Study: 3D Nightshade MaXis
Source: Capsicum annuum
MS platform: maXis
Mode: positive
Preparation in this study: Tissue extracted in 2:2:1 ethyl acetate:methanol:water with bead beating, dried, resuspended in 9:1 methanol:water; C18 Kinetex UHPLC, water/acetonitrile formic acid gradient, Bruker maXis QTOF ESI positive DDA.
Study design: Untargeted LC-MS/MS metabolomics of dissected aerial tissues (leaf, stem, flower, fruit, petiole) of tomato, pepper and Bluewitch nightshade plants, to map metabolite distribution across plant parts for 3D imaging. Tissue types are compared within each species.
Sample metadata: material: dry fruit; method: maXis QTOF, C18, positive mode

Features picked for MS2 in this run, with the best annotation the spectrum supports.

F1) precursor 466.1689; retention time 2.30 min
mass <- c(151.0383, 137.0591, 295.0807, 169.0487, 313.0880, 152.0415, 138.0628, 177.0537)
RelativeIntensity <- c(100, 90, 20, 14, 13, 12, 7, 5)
assignment <- c("C8H7O3+", "C8H9O2+", "C14H15O7+", "C8H9O4+", "C14H17O8+", NA, NA, "C10H9O3+")
ID: Likely formula C22H24O10 ([M+NH4]+, ion C22H28NO10+). Confidence 0.95.
Possible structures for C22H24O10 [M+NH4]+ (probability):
  COc1cc(C(=O)OCC2OC(Oc3ccc(C(C)=O)cc3)C(O)C(O)C2O)ccc1O (in silico) 22%
  none of these 78%

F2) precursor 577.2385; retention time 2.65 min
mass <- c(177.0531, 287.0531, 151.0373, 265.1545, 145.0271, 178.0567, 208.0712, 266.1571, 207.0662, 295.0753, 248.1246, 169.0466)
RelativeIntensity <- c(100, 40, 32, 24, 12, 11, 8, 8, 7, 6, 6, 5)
assignment <- c("C10H9O3+", "C15H11O6+", "C8H7O3+", "C14H21N2O3+", "C9H5O2+", NA, NA, NA, NA, NA, NA, NA)
ID: Ion formula C28H37N2O11+; adduct and structure open. Confidence 0.98.

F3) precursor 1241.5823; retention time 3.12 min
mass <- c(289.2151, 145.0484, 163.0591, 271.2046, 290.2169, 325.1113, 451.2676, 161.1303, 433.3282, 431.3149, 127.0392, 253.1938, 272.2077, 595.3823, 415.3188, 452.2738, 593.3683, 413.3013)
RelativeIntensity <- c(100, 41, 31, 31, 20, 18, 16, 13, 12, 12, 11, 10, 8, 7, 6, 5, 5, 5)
assignment <- c("C19H29O2+", "C6H9O4+", "C6H11O5+", "C19H27O+", NA, "C12H21O10+", "C25H39O7+", "C12H17+", "C27H45O4+", "C27H43O4+", "C6H7O3+", "C19H25+", NA, NA, "C27H43O3+", NA, NA, "C27H41O3+")
ID: Ion formula C57H93O29+; adduct and structure open. Class: Steroids and steroid derivatives. Confidence 0.94.

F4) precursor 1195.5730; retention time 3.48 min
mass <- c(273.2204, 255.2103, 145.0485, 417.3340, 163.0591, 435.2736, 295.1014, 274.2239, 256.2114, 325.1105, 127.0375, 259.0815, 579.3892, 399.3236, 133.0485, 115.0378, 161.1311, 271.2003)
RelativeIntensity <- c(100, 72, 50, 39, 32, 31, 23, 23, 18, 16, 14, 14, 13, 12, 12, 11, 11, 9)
assignment <- c("C19H29O+", "C19H27+", "C6H9O4+", "C27H45O3+", "C6H11O5+", "C25H39O6+", "C11H19O9+", NA, NA, "C12H21O10+", "C6H7O3+", "C11H15O7+", NA, "C27H43O2+", "C5H9O4+", "C5H7O3+", "C12H17+", NA)
ID: Ion formula C56H91O27+; adduct and structure open. Class: Steroids and steroid derivatives. Confidence 0.98.

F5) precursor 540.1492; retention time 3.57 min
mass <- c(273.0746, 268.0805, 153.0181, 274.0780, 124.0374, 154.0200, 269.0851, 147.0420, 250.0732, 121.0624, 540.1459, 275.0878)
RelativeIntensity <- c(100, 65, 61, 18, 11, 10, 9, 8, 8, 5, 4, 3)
assignment <- c("C15H13O5+", "C12H14NO6+", "C7H5O4+", NA, "C6H6NO2+", NA, NA, "C9H7O2+", NA, NA, "precursor", NA)
ID: Ion formula C27H26NO11+; adduct and structure open. Class: Flavonoids. Confidence 0.97.

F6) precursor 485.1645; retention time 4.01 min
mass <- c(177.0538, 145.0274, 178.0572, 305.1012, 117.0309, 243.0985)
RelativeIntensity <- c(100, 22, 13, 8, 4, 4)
assignment <- c("C10H9O3+", "C9H5O2+", NA, "C16H17O6+", NA, NA)
ID: Ion formula C22H29O12+; adduct and structure open. Confidence 0.99.
